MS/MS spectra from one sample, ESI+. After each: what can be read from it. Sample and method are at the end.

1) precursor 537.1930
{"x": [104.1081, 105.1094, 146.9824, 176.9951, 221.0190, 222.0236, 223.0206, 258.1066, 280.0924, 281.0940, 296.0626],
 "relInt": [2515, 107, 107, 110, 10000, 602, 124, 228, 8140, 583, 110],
 "ann": ["C5H14NO+", "", "", "", "", "", "", "", "", "", ""]}
Call: The ion is C16H40N2NaO12P2+. Likely class: Glycerophospholipids. Elutes at 17 s.

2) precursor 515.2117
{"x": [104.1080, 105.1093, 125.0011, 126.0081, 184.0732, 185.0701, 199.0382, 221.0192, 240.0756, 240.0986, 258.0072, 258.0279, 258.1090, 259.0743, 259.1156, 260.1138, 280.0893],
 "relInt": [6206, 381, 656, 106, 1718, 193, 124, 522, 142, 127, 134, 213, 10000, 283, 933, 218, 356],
 "ann": ["C5H14NO+", "", "C2H6O4P+", "", "C5H15NO4P+", "", "", "", "", "", "", "", "C8H21NO6P+", "", "", "", ""]}
Call: The ion is C16H41N2O12P2+. Likely class: Glycerophospholipids. Elutes at 19 s.

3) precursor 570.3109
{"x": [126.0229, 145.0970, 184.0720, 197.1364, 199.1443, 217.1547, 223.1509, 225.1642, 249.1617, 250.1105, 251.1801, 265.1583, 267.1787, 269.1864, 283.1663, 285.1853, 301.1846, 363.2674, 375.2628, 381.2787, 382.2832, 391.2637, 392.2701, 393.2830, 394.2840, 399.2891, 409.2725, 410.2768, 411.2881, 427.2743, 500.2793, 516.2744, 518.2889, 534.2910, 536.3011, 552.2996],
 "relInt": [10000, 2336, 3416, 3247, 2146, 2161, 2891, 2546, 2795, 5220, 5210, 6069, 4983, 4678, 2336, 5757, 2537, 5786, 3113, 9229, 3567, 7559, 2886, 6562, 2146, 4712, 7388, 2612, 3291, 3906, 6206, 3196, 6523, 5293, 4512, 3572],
 "ann": ["", "", "", "", "", "", "", "C17H21+", "", "", "C19H23+", "", "", "", "", "", "", "", "", "", "", "", "", "", "", "", "", "", "", "", "", "", "", "C29H46NO4P2+", "", "C29H48NO5P2+"]}
Call: Level 4: C29H49NO6P2 | [M+H]+. Elutes at 253 s.

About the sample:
Source given for the study: animalia
MS platform: maXis
Preparation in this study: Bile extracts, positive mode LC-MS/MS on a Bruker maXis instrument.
Method: positive mode LC-MS/MS, maXis
Material: bile
Study: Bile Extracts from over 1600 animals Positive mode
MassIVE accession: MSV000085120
